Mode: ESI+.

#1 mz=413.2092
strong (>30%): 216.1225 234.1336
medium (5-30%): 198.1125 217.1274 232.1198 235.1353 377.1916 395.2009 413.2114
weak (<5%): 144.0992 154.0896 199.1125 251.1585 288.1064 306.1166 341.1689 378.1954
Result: Likely formula C16H32N2O10 ([M+H]+, ion C16H33N2O10+). Class: Organooxygen compounds. Elutes at 1.1 min.
Structure candidates for C16H32N2O10 [M+H]+, most likely first: O=C(CNCCCCNCC(=O)C(O)C(O)C(O)CO)C(O)C(O)C(O)CO (in silico), p=6%; OC1COC(O)(CNCCCCNCC2(O)OCC(O)C(O)C2O)C(O)C1O (in silico), p=5%; other, p=89%
Fragment ions: m/z 198.1125 C10H16NO3+; m/z 199.1125 C14H15O+; m/z 216.1225 C10H18NO4+; m/z 232.1198 C10H18NO5+; m/z 234.1336 C10H20NO5+; m/z 377.1916 C16H29N2O8+; m/z 395.2009 C16H31N2O9+; m/z 413.2114 C16H33N2O10+ precursor

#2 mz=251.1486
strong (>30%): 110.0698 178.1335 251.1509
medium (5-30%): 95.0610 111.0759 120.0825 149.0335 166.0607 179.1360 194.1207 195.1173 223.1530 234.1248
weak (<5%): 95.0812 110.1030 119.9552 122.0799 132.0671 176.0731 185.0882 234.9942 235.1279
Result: Composition C12H19N4O2+; not identified further. Class: Carboxylic acids and derivatives. Elutes at 5.4 min.
Fragment ions: m/z 95.0610 C5H7N2+; m/z 110.0698 C5H8N3+; m/z 120.0825 C8H10N+; m/z 149.0335 C7H5N2O2+; m/z 166.0607 C7H8N3O2+; m/z 178.1335 C10H16N3+; m/z 223.1530 C11H19N4O+; m/z 234.1248 C12H16N3O2+; m/z 251.1509 C12H19N4O2+ precursor

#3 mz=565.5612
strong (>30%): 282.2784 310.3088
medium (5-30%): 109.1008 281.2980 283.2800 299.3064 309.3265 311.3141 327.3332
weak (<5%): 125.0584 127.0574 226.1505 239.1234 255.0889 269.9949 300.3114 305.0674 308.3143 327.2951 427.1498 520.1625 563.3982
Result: Likely formula C36H72N2O2 ([M+H]+, ion C36H73N2O2+). Elutes at 11.7 min.
Structure candidates for C36H72N2O2 [M+H]+, most likely first: N-[2-(hexadecanoylamino)ethyl]octadecanamide, CCCCCCCCCCCCCCCCCC(=O)NCCNC(=O)CCCCCCCCCCCCCCC, p=56%; other, p=44%
Fragment ions: m/z 109.1008 C8H13+; m/z 281.2980 C18H37N2+; m/z 282.2784 C18H36NO+; m/z 299.3064 C18H39N2O+; m/z 309.3265 C20H41N2+; m/z 310.3088 C20H40NO+; m/z 327.3332 C20H43N2O+

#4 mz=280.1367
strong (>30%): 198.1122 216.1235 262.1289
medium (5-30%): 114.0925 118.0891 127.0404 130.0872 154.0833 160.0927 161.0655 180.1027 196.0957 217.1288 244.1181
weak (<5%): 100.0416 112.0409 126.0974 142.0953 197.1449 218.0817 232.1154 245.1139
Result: Likely formula C11H21NO7 ([M+H]+, ion C11H22NO7+). Class: Carboxylic acids and derivatives. Elutes at 2.2 min.
Structure candidates for C11H21NO7 [M+H]+, most likely first: CC(C)C(NCC(=O)C(O)C(O)C(O)CO)C(=O)O, p=22%; N-(1-Deoxy-1-fructosyl)valine, CC(C)C(NCC1(O)OC(CO)C(O)C1O)C(=O)O, p=20%; N-(1-deoxy-fructopyranos-1-yl)-valine betaine, CC(C)C(NCC1(O)OCC(O)C(O)C1O)C(=O)O, p=19%; CC(C)C(NC(C=O)C(O)C(O)C(O)CO)C(=O)O, p=8%; other, p=31%
Fragment ions: m/z 112.0409 C5H6NO2+; m/z 114.0925 C6H12NO+; m/z 127.0404 C6H7O3+; m/z 130.0872 C6H12NO2+; m/z 180.1027 C10H14NO2+; m/z 196.0957 C10H14NO3+; m/z 198.1122 C10H16NO3+; m/z 216.1235 C10H18NO4+; m/z 232.1154 C10H18NO5+; m/z 244.1181 C11H18NO5+; m/z 262.1289 C11H20NO6+

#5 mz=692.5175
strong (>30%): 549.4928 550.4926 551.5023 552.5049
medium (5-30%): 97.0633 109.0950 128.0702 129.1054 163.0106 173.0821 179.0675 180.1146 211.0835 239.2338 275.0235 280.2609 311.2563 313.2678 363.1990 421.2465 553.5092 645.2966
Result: Composition C37H75NO8P+; not identified further. Class: Glycerophospholipids. Elutes at 11.3 min.
Fragment ions: m/z 97.0633 C6H9O+; m/z 128.0702 C6H10NO2+; m/z 173.0821 C8H13O4+; m/z 280.2609 C18H34NO+; m/z 311.2563 C19H35O3+; m/z 549.4928 C35H65O4+; m/z 550.4926 C31H69NO4P+; m/z 551.5023 C35H67O4+

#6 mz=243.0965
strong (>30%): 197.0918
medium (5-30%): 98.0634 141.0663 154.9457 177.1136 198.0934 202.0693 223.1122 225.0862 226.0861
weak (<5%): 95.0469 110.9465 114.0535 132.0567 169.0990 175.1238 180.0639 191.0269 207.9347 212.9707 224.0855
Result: Likely formula C10H14N2O5 ([M+H]+, ion C10H15N2O5+). Elutes at 6.5 min.
Structure candidates for C10H14N2O5 [M+H]+, most likely first: O=C(O)CCC1NC(=O)C2CC(O)CN2C1=O (in silico), p=13%; O=C(O)C(O)CC1NC(=O)C2CCCN2C1=O (in silico), p=3%; other, p=84%
Fragment ions: m/z 114.0535 C5H8NO2+; m/z 141.0663 C6H9N2O2+; m/z 197.0918 C9H13N2O3+; m/z 202.0693 C8H12NO5+; m/z 225.0862 C10H13N2O4+

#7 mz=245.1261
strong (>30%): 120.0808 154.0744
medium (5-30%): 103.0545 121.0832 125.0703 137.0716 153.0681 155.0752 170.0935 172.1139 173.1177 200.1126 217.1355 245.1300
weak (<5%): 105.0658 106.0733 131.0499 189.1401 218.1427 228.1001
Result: Composition C14H17N2O2+; not identified further. Class: Carboxylic acids and derivatives. Elutes at 9.2 min.
Fragment ions: m/z 103.0545 C8H7+; m/z 105.0658 C3H9N2O2+; m/z 120.0808 C8H10N+; m/z 125.0703 C6H9N2O+; m/z 131.0499 C9H7O+; m/z 137.0716 C7H9N2O+; m/z 153.0681 C12H9+; m/z 172.1139 C12H14N+; m/z 189.1401 C12H17N2+; m/z 217.1355 C13H17N2O+; m/z 245.1300 C14H17N2O2+ precursor

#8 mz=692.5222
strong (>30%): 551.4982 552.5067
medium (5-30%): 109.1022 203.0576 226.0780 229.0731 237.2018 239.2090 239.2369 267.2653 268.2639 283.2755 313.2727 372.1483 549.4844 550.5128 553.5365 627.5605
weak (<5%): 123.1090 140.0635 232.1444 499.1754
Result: phosphatidylethanolamine; PE 32:0; C37H74NO8P; [M+H]+. Elutes at 20.5 min.
Fragment ions: m/z 109.1022 C8H13+; m/z 239.2369 C16H31O+; m/z 267.2653 C18H35O+; m/z 268.2639 C17H34NO+; m/z 313.2727 C19H37O3+

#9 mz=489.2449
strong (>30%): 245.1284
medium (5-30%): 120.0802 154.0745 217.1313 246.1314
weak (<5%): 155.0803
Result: Composition C28H33N4O4+; not identified further. Class: Carboxylic acids and derivatives. Elutes at 9.3 min.
Fragment ions: m/z 120.0802 C8H10N+; m/z 245.1284 C14H17N2O2+

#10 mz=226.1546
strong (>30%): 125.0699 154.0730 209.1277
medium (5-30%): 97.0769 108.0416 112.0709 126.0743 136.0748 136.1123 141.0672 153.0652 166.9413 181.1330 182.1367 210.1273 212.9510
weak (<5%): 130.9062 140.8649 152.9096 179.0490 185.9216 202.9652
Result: Likely formula C11H19N3O2 ([M+H]+, ion C11H20N3O2+). Class: Carboxylic acids and derivatives. Elutes at 3.4 min.
Structure candidates for C11H19N3O2 [M+H]+, most likely first: NCCCCC1NC(=O)C2CCCN2C1=O, p=37%; other, p=63%
Fragment ions: m/z 97.0769 C5H9N2+; m/z 125.0699 C6H9N2O+; m/z 136.0748 C8H10NO+; m/z 136.1123 C9H14N+; m/z 141.0672 C6H9N2O2+; m/z 153.0652 C7H9N2O2+; m/z 181.1330 C10H17N2O+; m/z 209.1277 C11H17N2O2+

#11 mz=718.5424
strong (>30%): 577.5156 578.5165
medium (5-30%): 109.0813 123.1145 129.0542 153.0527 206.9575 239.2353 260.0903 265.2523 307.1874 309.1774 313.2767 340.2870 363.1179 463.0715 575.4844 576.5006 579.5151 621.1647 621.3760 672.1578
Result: Fragments are those of a phosphatidylethanolamine. Mass fits PE 34:1, C39H76NO8P, as [M+H]+. Sum composition; the individual chains are not resolved. Elutes at 10.5 min.
Fragment ions: m/z 129.0542 C6H9O3+; m/z 239.2353 C16H31O+; m/z 265.2523 C18H33O+; m/z 307.1874 C18H27O4+; m/z 340.2870 C20H38NO3+; m/z 576.5006 C36H66NO4+; m/z 577.5156 C37H69O4+; m/z 579.5151 C33H72O5P+

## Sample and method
Species named by the depositors: Colostethus panamansis
Acquired on: maXis
Study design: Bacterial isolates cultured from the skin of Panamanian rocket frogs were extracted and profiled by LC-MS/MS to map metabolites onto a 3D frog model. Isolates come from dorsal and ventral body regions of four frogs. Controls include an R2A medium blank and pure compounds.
Medium: R2A broth
Setting: ventral skin
Extract: ethyl acetate
Data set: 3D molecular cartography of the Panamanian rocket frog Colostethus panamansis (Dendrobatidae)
